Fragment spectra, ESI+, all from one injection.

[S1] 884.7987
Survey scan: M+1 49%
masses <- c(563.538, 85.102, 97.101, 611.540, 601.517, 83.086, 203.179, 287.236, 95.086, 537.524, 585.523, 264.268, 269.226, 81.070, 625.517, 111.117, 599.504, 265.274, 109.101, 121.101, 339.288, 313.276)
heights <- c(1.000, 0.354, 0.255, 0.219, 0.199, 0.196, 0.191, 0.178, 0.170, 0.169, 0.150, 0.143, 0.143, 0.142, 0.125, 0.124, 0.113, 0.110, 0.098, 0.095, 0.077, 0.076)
ann <- c("C37H71O3+", "C6H13+", "C7H13+", "C41H71O3+", NA, "C6H11+", "C15H23+", "C20H31O+", "C7H11+", "C35H69O3+", "C39H69O3+", NA, "C20H29+", "C6H9+", NA, "C8H15+", "C39H67O4+", NA, "C8H13+", "C9H13+", NA, NA)
Call: Tentative composition C57H106NO5+. Retention time: 16.9 min. CE 25.

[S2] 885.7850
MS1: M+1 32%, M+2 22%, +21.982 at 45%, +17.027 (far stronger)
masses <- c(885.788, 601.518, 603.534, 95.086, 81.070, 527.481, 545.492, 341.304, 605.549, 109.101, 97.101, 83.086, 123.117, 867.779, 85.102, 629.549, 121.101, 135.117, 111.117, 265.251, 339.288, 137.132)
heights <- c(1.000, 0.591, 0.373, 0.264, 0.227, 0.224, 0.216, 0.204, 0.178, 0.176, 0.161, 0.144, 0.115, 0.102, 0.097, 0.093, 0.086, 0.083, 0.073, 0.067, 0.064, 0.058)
ann <- c("C57H105O6+ precursor", "C39H69O4+", "C39H71O4+", "C7H11+", "C6H9+", "C36H63O2+", "C36H65O3+", "C21H41O3+", "C39H73O4+", "C8H13+", "C7H13+", "C6H11+", "C9H15+", "C57H103O5+ (loss of H2O)", "C6H13+", "C41H73O4+", "C9H13+", "C10H15+", "C8H15+", NA, NA, "C10H17+")
Call: C57H105O6+; most likely C57H104O6 as [M+H]+. No structure assigned. (p = 0.94). Retention time: 16.9 min. CE 25.

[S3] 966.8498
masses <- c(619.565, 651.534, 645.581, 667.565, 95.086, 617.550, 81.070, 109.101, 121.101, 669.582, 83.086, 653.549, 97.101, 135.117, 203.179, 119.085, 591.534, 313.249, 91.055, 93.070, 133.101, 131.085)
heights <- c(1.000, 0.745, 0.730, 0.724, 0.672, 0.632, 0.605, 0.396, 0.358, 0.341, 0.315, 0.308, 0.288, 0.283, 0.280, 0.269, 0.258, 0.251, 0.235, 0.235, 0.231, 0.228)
ann <- c("C40H75O4+", "C43H71O4+", "C42H77O4+", "C44H75O4+", "C7H11+", "C40H73O4+", "C6H9+", "C8H13+", "C9H13+", "C44H77O4+", "C6H11+", "C43H73O4+", "C7H13+", "C10H15+", "C15H23+", "C9H11+", "C38H71O4+", NA, "C7H7+", "C7H9+", "C10H13+", "C10H11+")
Call: Lipid: TG 59:6 (C62H108O6, [M+NH4]+). Only the total of carbons and double bonds is known. Retention time: 16.9 min. CE 25.

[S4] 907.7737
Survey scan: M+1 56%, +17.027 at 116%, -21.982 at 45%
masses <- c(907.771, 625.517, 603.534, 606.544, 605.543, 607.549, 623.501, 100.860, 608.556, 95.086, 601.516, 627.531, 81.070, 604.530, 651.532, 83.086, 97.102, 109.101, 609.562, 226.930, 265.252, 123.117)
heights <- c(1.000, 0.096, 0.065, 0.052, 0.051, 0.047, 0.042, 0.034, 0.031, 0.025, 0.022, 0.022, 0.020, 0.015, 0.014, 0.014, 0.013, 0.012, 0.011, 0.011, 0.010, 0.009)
ann <- c("C57H104NaO6+ precursor", "C39H70NaO4+", NA, NA, NA, NA, "C39H68NaO4+", NA, "C42H72O2+•", "C7H11+", "C37H70NaO4+", "C39H72NaO4+", "C6H9+", NA, "C41H72NaO4+", "C6H11+", "C7H13+", "C8H13+", NA, NA, "C16H34NaO+", "C9H15+")
Call: C57H104NaO6+; most likely C57H104O6 as [M+Na]+. No structure assigned. (p = 0.93). Retention time: 17.0 min. CE 25.

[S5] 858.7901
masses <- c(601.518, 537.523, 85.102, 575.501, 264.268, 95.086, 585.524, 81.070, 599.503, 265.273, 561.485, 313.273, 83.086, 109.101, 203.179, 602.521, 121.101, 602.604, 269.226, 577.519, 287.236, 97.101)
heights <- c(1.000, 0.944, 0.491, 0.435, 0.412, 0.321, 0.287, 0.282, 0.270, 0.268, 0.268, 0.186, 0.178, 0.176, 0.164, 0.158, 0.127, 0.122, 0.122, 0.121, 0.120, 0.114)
ann <- c("C39H69O4+", "C35H69O3+", "C6H13+", NA, "C18H34N+", "C7H11+", "C39H69O3+", "C6H9+", NA, NA, NA, "C19H37O3+", "C6H11+", "C8H13+", "C15H23+", NA, "C9H13+", NA, "C20H29+", "C37H69O4+", NA, "C7H13+")
Call: Composition C55H104NO5+; not identified further. (p = 0.91). Retention time: 17.0 min. CE 25.

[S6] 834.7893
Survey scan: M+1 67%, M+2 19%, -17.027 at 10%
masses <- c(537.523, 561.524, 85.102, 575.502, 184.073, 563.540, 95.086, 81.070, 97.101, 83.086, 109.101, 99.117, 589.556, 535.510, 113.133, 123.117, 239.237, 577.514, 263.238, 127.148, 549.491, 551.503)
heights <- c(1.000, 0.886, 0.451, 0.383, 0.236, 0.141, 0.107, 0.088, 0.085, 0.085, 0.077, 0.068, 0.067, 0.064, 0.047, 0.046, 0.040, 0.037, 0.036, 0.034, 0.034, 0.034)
ann <- c("C35H69O3+", "C37H69O3+", "C6H13+", NA, "C9H12O4+•", "C37H71O3+", "C7H11+", "C6H9+", "C7H13+", "C6H11+", "C8H13+", "C7H15+", "C39H73O3+", "C35H67O3+", "C8H17+", "C9H15+", NA, NA, NA, NA, NA, NA)
Call: C53H104NO5+; most likely C53H100O5 as [M+NH4]+. No structure assigned. (p = 0.94). Retention time: 17.1 min. CE 25.

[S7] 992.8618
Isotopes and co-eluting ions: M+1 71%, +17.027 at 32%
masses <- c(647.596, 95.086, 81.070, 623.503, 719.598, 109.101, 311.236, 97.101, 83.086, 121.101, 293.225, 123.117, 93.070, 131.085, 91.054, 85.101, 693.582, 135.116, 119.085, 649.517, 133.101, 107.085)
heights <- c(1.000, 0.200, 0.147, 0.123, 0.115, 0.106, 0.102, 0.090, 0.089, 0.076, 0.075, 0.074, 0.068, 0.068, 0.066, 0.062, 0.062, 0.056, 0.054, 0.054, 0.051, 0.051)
ann <- c("C42H79O4+", "C7H11+", "C6H9+", "C41H67O4+", "C48H79O4+", "C8H13+", NA, "C7H13+", "C6H11+", "C9H13+", NA, "C9H15+", "C7H9+", "C10H11+", "C7H7+", "C6H13+", "C46H77O4+", "C10H15+", "C9H11+", "C43H69O4+", "C10H13+", "C8H11+")
Call: Level 3: TG 61:7 | C64H110O6 | [M+NH4]+. Only the total of carbons and double bonds is known. Retention time: 17.1 min. CE 25.

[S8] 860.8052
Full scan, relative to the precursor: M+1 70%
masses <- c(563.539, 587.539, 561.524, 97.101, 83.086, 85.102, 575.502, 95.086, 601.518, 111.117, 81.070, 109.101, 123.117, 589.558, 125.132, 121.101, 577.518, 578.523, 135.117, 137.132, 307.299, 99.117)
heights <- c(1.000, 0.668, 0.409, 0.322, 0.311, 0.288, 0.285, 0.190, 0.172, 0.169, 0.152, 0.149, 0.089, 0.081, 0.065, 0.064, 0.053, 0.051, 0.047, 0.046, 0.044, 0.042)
ann <- c("C37H71O3+", "C39H71O3+", "C37H69O3+", "C7H13+", "C6H11+", NA, NA, NA, NA, NA, "C6H9+", NA, NA, "C39H73O3+", NA, NA, NA, NA, NA, NA, "C21H39O+", NA)
Call: Tentative: TG O-52:3 (C55H102O5, [M+NH4]+). Sum composition; the individual chains are not resolved. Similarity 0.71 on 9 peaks. Retention time: 17.0 min. CE 25.

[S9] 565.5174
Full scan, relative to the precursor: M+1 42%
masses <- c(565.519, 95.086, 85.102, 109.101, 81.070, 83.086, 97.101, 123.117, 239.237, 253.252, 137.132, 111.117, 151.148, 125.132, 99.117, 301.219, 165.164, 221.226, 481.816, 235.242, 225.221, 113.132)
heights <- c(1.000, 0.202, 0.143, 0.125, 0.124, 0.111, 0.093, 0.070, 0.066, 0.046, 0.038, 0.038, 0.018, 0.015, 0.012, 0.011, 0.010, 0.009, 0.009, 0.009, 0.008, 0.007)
ann <- c("C36H69O4+ precursor", "C7H11+", "C6H13+", "C8H13+", "C6H9+", "C6H11+", "C7H13+", "C9H15+", "C16H31O+", "C17H33O+", "C10H17+", "C8H15+", "C11H19+", "C9H17+", "C7H15+", NA, "C12H21+", NA, NA, "C17H31+", NA, NA)
Call: Composition C36H69O4+; not identified further. Class: Glycerolipids. (p = 1.00). Retention time: 17.0 min. CE 25.

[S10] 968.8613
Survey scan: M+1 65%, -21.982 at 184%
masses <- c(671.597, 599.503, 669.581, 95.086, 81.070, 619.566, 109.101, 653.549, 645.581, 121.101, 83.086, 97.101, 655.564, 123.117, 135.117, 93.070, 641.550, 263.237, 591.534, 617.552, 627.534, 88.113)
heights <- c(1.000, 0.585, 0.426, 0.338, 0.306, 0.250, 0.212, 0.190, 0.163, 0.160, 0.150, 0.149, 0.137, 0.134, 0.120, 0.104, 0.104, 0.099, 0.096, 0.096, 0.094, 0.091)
ann <- c("C44H79O4+", "C39H67O4+", "C44H77O4+", "C7H11+", "C6H9+", "C40H75O4+", "C8H13+", "C43H73O4+", "C42H77O4+", "C9H13+", "C6H11+", "C7H13+", NA, "C9H15+", "C10H15+", "C7H9+", "C42H73O4+", "C18H31O+", "C38H71O4+", "C40H73O4+", "C41H71O4+", NA)
Call: C62H114NO6+; most likely C62H110O6 as [M+NH4]+. No structure assigned. (p = 0.98). Retention time: 17.1 min. CE 25.

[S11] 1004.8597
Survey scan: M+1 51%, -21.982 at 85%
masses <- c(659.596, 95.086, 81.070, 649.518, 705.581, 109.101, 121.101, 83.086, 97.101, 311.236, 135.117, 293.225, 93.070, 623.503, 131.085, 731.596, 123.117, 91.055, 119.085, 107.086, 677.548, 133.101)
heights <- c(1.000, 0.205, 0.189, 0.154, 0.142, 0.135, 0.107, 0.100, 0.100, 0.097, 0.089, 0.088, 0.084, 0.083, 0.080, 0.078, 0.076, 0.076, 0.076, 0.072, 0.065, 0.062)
ann <- c("C43H79O4+", "C7H11+", "C6H9+", "C43H69O4+", "C47H77O4+", "C8H13+", "C9H13+", "C6H11+", "C7H13+", NA, "C10H15+", NA, "C7H9+", "C41H67O4+", "C10H11+", "C49H79O4+", "C9H15+", "C7H7+", "C9H11+", "C8H11+", NA, "C10H13+")
Call: Lipid: TG 62:8 (C65H110O6, [M+NH4]+). Only the total of carbons and double bonds is known. Retention time: 17.0 min. CE 25.

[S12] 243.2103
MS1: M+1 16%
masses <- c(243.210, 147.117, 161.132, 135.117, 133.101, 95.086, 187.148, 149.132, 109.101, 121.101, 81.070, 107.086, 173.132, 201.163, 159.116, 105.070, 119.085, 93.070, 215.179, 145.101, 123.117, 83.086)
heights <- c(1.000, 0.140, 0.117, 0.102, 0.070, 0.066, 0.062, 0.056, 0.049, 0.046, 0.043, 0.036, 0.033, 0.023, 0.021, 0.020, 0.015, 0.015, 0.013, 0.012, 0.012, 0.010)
ann <- c("C18H27+ precursor", "C11H15+ (loss of C7H12)", "C12H17+ (loss of C6H10)", "C10H15+", "C10H13+", "C7H11+", "C14H19+ (loss of C4H8)", "C11H17+ (loss of C7H10)", "C8H13+", "C9H13+", "C6H9+", "C8H11+", "C13H17+ (loss of C5H10)", "C15H21+ (loss of C3H6)", NA, "C8H9+", "C9H11+", "C7H9+", "C16H23+ (loss of C2H4)", "C11H13+ (loss of C7H14)", "C9H15+", "C6H11+")
Call: Composition C18H27+; not identified further. (p = 1.00). Retention time: 17.1 min. CE 25.

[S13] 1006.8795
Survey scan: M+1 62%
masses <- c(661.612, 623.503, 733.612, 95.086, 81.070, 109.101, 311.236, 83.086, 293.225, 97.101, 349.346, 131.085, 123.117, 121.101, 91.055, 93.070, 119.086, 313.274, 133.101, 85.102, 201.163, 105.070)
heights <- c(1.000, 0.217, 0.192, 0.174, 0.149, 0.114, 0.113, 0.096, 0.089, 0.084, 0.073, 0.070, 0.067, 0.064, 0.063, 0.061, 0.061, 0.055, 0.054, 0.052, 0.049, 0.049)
ann <- c("C43H81O4+", "C41H67O4+", "C49H81O4+", "C7H11+", "C6H9+", "C8H13+", NA, "C6H11+", NA, "C7H13+", "C24H45O+", "C10H11+", "C9H15+", "C9H13+", "C7H7+", "C7H9+", "C9H11+", "C19H37O3+", "C10H13+", "C6H13+", "C15H21+", "C8H9+")
Call: [M+NH4]+ of TG 62:7, C65H112O6 (rule-based lipid annotation). Sum composition; the individual chains are not resolved. Retention time: 17.2 min. CE 25.

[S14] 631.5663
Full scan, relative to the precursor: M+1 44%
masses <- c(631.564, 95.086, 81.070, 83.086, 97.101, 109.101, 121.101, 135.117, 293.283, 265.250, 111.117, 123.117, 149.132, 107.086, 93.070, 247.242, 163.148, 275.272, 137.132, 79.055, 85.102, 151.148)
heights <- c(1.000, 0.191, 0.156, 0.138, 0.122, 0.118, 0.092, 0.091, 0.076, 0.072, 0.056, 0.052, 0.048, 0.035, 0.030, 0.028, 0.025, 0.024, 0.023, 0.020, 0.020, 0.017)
ann <- c("C41H75O4+ precursor", "C7H11+", "C6H9+", "C6H11+", "C7H13+", "C8H13+", "C9H13+", "C10H15+", NA, NA, "C8H15+", "C9H15+", "C11H17+", "C8H11+", "C7H9+", "C18H31+", "C12H19+", NA, "C10H17+", "C6H7+", "C6H13+", "C11H19+")
Call: Composition C41H75O4+; not identified further. (p = 0.95). Retention time: 17.1 min. CE 25.

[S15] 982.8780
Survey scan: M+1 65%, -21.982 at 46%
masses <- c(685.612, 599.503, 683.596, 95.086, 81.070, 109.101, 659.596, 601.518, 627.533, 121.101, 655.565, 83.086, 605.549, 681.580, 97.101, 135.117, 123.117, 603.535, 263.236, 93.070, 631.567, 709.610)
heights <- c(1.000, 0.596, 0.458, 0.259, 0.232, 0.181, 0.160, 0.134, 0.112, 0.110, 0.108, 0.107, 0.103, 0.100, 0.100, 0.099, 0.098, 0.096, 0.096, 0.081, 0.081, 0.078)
ann <- c("C45H81O4+", "C39H67O4+", "C45H79O4+", "C7H11+", "C6H9+", "C8H13+", "C43H79O4+", "C39H69O4+", "C41H71O4+", "C9H13+", "C43H75O4+", "C6H11+", "C39H73O4+", "C45H77O4+", "C7H13+", "C10H15+", "C9H15+", "C39H71O4+", "C18H31O+", "C7H9+", "C41H75O4+", NA)
Call: Lipid: TG 60:5 (C63H112O6, [M+NH4]+). Only the total of carbons and double bonds is known. Retention time: 17.2 min. CE 25.

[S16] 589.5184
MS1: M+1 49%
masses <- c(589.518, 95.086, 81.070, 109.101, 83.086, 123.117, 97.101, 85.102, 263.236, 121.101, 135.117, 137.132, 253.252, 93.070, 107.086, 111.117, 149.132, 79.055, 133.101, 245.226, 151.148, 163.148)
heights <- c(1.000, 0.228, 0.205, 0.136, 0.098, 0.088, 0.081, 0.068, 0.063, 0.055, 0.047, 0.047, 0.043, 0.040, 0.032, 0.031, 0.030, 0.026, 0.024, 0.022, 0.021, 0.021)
ann <- c("C38H69O4+ precursor", "C7H11+", "C6H9+", "C8H13+", "C6H11+", "C9H15+", "C7H13+", "C6H13+", "C18H31O+", "C9H13+", "C10H15+", "C10H17+", "C17H33O+", "C7H9+", "C8H11+", "C8H15+", "C11H17+", "C6H7+", "C10H13+", "C18H29+", "C11H19+", "C12H19+")
Call: Composition C38H69O4+; not identified further. Class: Glycerolipids. (p = 0.92). Retention time: 16.7 min. CE 25.

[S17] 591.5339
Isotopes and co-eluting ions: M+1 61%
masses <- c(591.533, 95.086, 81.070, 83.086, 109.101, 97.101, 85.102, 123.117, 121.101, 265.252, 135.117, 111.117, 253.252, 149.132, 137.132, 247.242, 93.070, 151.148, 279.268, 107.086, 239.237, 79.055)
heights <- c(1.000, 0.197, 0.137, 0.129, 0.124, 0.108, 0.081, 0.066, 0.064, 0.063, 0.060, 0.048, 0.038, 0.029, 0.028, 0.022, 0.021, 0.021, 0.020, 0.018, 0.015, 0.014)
ann <- c("C38H71O4+ precursor", "C7H11+", "C6H9+", "C6H11+", "C8H13+", "C7H13+", "C6H13+", "C9H15+", "C9H13+", "C18H33O+", "C10H15+", "C8H15+", "C17H33O+", "C11H17+", "C10H17+", "C18H31+", "C7H9+", "C11H19+", "C19H35O+", "C8H11+", "C16H31O+", "C6H7+")
Call: Composition C38H71O4+; not identified further. (p = 1.00). Retention time: 17.0 min. CE 25.

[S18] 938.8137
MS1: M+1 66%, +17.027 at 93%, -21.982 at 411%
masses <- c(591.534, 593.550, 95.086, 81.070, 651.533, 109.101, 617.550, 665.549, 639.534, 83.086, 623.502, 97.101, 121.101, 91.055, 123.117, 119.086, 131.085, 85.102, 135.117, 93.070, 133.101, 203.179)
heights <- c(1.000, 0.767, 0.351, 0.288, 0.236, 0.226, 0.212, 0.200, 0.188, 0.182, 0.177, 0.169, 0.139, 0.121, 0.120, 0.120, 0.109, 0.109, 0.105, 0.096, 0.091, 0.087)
ann <- c("C38H71O4+", "C38H73O4+", "C7H11+", "C6H9+", "C43H71O4+", "C8H13+", "C40H73O4+", "C44H73O4+", "C42H71O4+", "C6H11+", "C41H67O4+", "C7H13+", "C9H13+", "C7H7+", "C9H15+", "C9H11+", "C10H11+", "C6H13+", "C10H15+", "C7H9+", "C10H13+", "C15H23+")
Call: C60H108NO6+; most likely C60H104O6 as [M+NH4]+. No structure assigned. Class: Glycerolipids. (p = 0.96). Retention time: 16.7 min. CE 25.

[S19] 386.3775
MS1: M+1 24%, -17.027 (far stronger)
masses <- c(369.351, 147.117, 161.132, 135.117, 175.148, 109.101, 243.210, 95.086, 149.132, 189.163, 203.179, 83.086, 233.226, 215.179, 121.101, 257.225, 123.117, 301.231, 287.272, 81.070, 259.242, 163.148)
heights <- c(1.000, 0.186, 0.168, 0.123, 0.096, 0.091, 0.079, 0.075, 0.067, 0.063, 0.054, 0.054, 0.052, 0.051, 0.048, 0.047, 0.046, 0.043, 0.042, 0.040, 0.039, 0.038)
ann <- c("C27H45+ (loss of NH3)", "C11H15+", "C12H17+", "C10H15+", "C13H19+", "C8H13+", "C18H27+", "C7H11+", "C11H17+", "C14H21+", NA, "C6H11+", NA, "C16H23+", "C9H13+", NA, "C9H15+", NA, NA, "C6H9+", NA, NA)
Call: Composition C27H48N+; not identified further. (p = 1.00). Retention time: 17.1 min. CE 25.

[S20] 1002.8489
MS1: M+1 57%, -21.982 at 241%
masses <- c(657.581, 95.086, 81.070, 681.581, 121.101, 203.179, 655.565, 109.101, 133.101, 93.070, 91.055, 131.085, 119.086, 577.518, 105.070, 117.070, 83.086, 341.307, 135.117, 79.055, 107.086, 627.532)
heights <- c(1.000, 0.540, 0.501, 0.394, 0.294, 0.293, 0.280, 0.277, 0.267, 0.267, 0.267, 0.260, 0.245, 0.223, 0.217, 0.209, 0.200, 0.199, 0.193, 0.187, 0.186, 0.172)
ann <- c("C43H77O4+", "C7H11+", "C6H9+", "C45H77O4+", "C9H13+", "C15H23+", "C43H75O4+", "C8H13+", "C10H13+", "C7H9+", "C7H7+", "C10H11+", "C9H11+", "C37H69O4+", "C8H9+", "C9H9+", "C6H11+", "C21H41O3+", "C10H15+", "C6H7+", "C8H11+", NA)
Call: C65H112NO6+; most likely C65H108O6 as [M+NH4]+. No structure assigned. Class: Glycerolipids. (p = 0.98). Retention time: 16.7 min. CE 25.

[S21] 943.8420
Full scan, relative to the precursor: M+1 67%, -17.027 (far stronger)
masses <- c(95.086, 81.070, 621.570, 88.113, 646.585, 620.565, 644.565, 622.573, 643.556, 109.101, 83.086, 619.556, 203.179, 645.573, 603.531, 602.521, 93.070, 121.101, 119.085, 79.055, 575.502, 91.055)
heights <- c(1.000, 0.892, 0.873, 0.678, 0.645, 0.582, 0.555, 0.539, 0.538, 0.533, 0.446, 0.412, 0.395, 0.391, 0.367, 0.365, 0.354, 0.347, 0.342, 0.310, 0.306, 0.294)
ann <- c("C7H11+", "C6H9+", NA, "C5H14N+", NA, "C39H74NO4+", "C41H74NO4+", NA, "C41H73NO4+•", "C8H13+", "C6H11+", "C39H73NO4+•", "C15H23+", NA, "C34H71N2O6+", NA, "C7H9+", "C9H13+", "C9H11+", "C6H7+", NA, "C7H7+")
Call: Composition C59H111N2O6+; not identified further. This ion alone may not settle the call. (p = 0.97). Retention time: 16.9 min. CE 25.

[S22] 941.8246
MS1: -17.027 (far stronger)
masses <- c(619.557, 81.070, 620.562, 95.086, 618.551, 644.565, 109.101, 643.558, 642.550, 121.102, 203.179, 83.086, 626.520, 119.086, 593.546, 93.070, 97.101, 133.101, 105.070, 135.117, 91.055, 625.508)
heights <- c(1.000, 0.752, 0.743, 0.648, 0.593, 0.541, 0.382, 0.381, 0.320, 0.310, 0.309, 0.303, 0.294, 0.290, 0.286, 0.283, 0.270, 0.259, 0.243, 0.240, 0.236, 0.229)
ann <- c("C39H73NO4+•", "C6H9+", "C39H74NO4+", "C7H11+", NA, "C41H74NO4+", "C8H13+", NA, "C41H72NO4+", "C9H13+", "C15H23+", "C6H11+", NA, "C9H11+", NA, "C7H9+", "C7H13+", "C10H13+", "C8H9+", "C10H15+", "C7H7+", "C40H67NO4+•")
Call: Composition C59H109N2O6+; not identified further. This ion alone may not settle the call. (p = 0.96). Retention time: 16.7 min. CE 25.

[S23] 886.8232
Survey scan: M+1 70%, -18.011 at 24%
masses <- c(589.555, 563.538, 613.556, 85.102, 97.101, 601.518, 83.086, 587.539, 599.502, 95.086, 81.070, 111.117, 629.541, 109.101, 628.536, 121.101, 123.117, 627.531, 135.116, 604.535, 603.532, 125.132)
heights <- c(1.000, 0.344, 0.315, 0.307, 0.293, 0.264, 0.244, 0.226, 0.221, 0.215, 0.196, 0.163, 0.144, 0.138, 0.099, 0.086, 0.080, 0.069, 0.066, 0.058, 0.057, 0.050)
ann <- c("C39H73O3+", "C37H71O3+", "C41H73O3+", "C6H13+", "C7H13+", "C39H69O4+", "C6H11+", "C39H71O3+", NA, "C7H11+", "C6H9+", "C8H15+", "C40H71NO4+•", "C8H13+", NA, "C9H13+", "C9H15+", NA, "C10H15+", NA, NA, "C9H17+")
Call: Tentative composition C57H108NO5+. Retention time: 17.1 min. CE 25.

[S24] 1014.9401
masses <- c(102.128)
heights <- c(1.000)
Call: Composition C65H124NO6+; not identified further. Class: Glycerolipids. (p = 0.91). Retention time: 17.2 min. CE 25.

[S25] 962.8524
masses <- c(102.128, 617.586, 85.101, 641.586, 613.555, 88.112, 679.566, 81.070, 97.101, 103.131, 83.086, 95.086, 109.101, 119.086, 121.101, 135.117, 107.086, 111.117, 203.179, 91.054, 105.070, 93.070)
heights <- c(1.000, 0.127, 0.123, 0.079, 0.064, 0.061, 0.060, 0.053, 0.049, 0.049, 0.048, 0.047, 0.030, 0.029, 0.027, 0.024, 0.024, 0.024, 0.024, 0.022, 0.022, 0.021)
ann <- c("C6H16N+", "C41H77O3+", "C6H13+", "C43H77O3+", "C41H73O3+", "C5H14N+", "C45H75O4+", "C6H9+", "C7H13+", NA, "C6H11+", "C7H11+", NA, NA, NA, NA, NA, NA, NA, NA, NA, NA)
Call: Composition C63H112NO5+; not identified further. This ion alone may not settle the call. (p = 0.94). Retention time: 17.1 min. CE 25.

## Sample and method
MS platform: Thermo Q Exactive Plus Orbitrap
Method: positive mode, reversed phase C18
Run type: pooled QC
This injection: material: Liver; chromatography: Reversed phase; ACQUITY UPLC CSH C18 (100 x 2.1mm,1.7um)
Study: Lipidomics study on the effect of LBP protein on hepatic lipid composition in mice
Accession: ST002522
